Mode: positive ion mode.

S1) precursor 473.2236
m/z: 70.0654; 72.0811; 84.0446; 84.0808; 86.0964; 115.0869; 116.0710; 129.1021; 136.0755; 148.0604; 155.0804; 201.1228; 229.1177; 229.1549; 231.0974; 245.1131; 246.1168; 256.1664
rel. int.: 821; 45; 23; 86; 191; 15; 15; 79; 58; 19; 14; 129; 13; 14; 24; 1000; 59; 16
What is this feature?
The ion is C20H33N4O9+. Likely class: Polypeptides. RT = 1.0 min.
Assigned peaks: 70.0654 C4H8N+; 72.0811 C4H10N+; 84.0808 C5H10N+; 86.0964 C5H12N+; 129.1021 C6H13N2O+; 136.0755 C8H10NO+; 201.1228 C9H17N2O3+; 245.1131 C10H17N2O5+

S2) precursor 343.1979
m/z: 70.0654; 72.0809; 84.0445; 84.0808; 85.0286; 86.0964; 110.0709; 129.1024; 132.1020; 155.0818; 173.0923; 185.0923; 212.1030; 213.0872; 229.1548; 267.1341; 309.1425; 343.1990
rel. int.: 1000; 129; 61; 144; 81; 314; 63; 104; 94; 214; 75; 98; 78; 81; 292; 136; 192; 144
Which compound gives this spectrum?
Likely formula C15H26N4O5 ([M+H]+, ion C15H27N4O5+). Likely class: Carboxylic acids and derivatives. RT = 1.1 min.
Assigned peaks: 70.0654 C4H8N+; 72.0809 C4H10N+; 84.0445 C4H6NO+; 84.0808 C5H10N+; 85.0286 C4H5O2+; 86.0964 C5H12N+; 110.0709 C5H8N3+; 129.1024 C6H13N2O+; 132.1020 C6H14NO2+; 155.0818 C7H11N2O2+ (C8H16N2O3 lost); 173.0923 C7H13N2O3+ (C8H14N2O2 lost); 185.0923 C8H13N2O3+ (C7H14N2O2 lost); 212.1030 C9H14N3O3+ (C6H13NO2 lost); 213.0872 C9H13N2O4+ (C6H14N2O lost); 229.1548 C11H21N2O3+ (C4H6N2O2 lost); 267.1341 C13H19N2O4+ (C2H8N2O lost); 343.1990 C15H27N4O5+ precursor
Possible structures for C15H26N4O5 [M+H]+ (probability): Asn-Ile-Pro, CCC(C)C(NC(=O)C(N)CC(N)=O)C(=O)N1CCCC1C(=O)O 12%; Asn-Leu-Pro, CC(C)CC(NC(=O)C(N)CC(N)=O)C(=O)N1CCCC1C(=O)O 5%; other 83%

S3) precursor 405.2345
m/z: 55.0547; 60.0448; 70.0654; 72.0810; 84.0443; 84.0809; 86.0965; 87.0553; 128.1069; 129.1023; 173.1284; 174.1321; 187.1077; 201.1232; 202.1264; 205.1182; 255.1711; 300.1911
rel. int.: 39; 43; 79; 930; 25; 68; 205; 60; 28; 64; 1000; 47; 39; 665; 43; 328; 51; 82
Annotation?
Likely formula C17H32N4O7 ([M+H]+, ion C17H33N4O7+). Likely class: Polypeptides. RT = 1.1 min.
Assigned peaks: 60.0448 C2H6NO+; 70.0654 C4H8N+; 72.0810 C4H10N+; 84.0809 C5H10N+; 86.0965 C5H12N+; 87.0553 C3H7N2O+; 129.1023 C6H13N2O+; 173.1284 C8H17N2O2+; 201.1232 C9H17N2O3+; 205.1182 C8H17N2O4+; 255.1711 C13H23N2O3+ (C4H10N2O4 lost); 300.1911 C14H26N3O4+ (C3H7NO3 lost)
Possible structures for C17H32N4O7 [M+H]+ (probability): CC(C)CC(NC(=O)C(N)CO)C(=O)NC(C(=O)NC(CO)C(=O)O)C(C)C (in silico) 11%; other 89%

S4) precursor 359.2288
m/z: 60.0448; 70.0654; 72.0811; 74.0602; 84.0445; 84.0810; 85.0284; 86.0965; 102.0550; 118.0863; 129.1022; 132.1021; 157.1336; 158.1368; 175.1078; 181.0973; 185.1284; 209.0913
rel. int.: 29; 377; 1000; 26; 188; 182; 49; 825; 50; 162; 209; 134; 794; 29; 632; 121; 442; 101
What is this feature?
Likely formula C16H30N4O5 ([M+H]+, ion C16H31N4O5+). RT = 1.1 min.
Assigned peaks: 70.0654 C4H8N+; 72.0811 C4H10N+; 84.0445 C4H6NO+; 84.0810 C5H10N+; 85.0284 C4H5O2+; 86.0965 C5H12N+; 102.0550 C4H8NO2+; 118.0863 C5H12NO2+; 129.1022 C6H13N2O+; 132.1021 C6H14NO2+; 157.1336 C8H17N2O+; 175.1078 C7H15N2O3+ (C9H16N2O2 lost); 181.0973 C9H13N2O2+ (C7H18N2O3 lost); 185.1284 C9H17N2O2+ (C7H14N2O3 lost)

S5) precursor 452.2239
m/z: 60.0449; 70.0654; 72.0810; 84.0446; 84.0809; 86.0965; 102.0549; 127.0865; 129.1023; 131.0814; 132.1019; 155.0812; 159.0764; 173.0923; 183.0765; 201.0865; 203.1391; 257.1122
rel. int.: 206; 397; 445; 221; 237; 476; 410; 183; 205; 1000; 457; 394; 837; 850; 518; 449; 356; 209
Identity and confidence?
Likely formula C18H33N3O10 ([M+H]+, ion C18H34N3O10+). RT = 1.1 min.
Assigned peaks: 60.0449 C2H6NO+; 70.0654 C4H8N+; 72.0810 C4H10N+; 84.0446 C4H6NO+; 84.0809 C5H10N+; 86.0965 C5H12N+; 102.0549 C4H8NO2+; 127.0865 C6H11N2O+; 129.1023 C6H13N2O+; 131.0814 C5H11N2O2+; 132.1019 C6H14NO2+; 155.0812 C7H11N2O2+; 159.0764 C6H11N2O3+; 173.0923 C7H13N2O3+; 183.0765 C8H11N2O3+; 201.0865 C8H13N2O4+; 203.1391 C9H19N2O3+; 257.1122 C11H17N2O5+ (C7H17NO5 lost)

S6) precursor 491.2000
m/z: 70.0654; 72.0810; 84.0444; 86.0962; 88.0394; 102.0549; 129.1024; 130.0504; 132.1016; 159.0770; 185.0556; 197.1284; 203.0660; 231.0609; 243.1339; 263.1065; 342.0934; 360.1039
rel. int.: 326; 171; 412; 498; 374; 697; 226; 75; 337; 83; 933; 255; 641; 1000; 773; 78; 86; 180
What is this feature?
Likely formula C19H30N4O11 ([M+H]+, ion C19H31N4O11+). Likely class: Polypeptides. RT = 1.1 min.
Assigned peaks: 70.0654 C4H8N+; 72.0810 C4H10N+; 84.0444 C4H6NO+; 86.0962 C5H12N+; 88.0394 C3H6NO2+; 102.0549 C4H8NO2+; 129.1024 C6H13N2O+; 130.0504 C5H8NO3+; 132.1016 C6H14NO2+; 159.0770 C6H11N2O3+; 185.0556 C7H9N2O4+; 197.1284 C10H17N2O2+; 203.0660 C7H11N2O5+; 231.0609 C8H11N2O6+; 243.1339 C11H19N2O4+; 342.0934 C13H16N3O8+ (C6H15NO3 lost); 360.1039 C13H18N3O9+ (C6H13NO2 lost)
Possible structures for C19H30N4O11 [M+H]+ (probability): CC(C)CC(NC(=O)C(CCC(=O)O)NC(=O)C(CC(=O)O)NC(=O)C(N)CC(=O)O)C(=O)O (in silico) 7%; CCC(C)C(NC(=O)C(CCC(=O)O)NC(=O)C(CC(=O)O)NC(=O)C(N)CC(=O)O)C(=O)O (in silico) 5%; other 88%

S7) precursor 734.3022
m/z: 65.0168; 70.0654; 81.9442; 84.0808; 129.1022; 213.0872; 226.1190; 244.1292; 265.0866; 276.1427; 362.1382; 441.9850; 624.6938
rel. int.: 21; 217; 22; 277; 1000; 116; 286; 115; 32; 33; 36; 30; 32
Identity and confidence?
Likely formula C29H47N7O13S ([M+H]+, ion C29H48N7O13S+). Likely class: Polypeptides. RT = 1.1 min.
Assigned peaks: 70.0654 C4H8N+; 84.0808 C5H10N+; 129.1022 C6H13N2O+; 213.0872 C9H13N2O4+; 226.1190 C10H16N3O3+; 244.1292 C10H18N3O4+
Possible structures for C29H47N7O13S [M+H]+ (probability): CSCCC(NC(=O)C(CC(=O)O)NC(=O)C1CCCN1C(=O)C(CCC(=O)O)NC(=O)C(CCCCN)NC(=O)C(N)CC(=O)O)C(=O)O (in silico) 10%; CSCCC(NC(=O)C(CC(=O)O)NC(=O)C1CCCN1C(=O)C(CCC(=O)O)NC(=O)C(CC(=O)O)NC(=O)C(N)CCCCN)C(=O)O (in silico) 4%; other 86%

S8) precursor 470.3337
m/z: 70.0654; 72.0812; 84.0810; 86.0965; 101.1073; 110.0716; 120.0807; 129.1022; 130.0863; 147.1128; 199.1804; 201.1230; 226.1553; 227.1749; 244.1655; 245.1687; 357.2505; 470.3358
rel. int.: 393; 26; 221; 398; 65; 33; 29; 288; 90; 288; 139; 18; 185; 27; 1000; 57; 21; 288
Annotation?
The ion is C23H44N5O5+. Likely class: Polypeptides. RT = 1.2 min.
Assigned peaks: 70.0654 C4H8N+; 84.0810 C5H10N+; 86.0965 C5H12N+; 101.1073 C5H13N2+; 129.1022 C6H13N2O+; 130.0863 C6H12NO2+; 147.1128 C6H15N2O2+; 199.1804 C11H23N2O+; 226.1553 C11H20N3O2+; 244.1655 C11H22N3O3+; 470.3358 C23H44N5O5+ precursor

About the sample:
Species: Homo sapiens
Acquired on: Q Exactive
Preparation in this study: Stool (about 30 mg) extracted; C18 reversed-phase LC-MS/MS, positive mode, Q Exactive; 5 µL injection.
Material: feces
Method: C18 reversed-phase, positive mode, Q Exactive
Clinical group: inflammatory bowel disease
Data set: SEED - Hyperbaric
Repository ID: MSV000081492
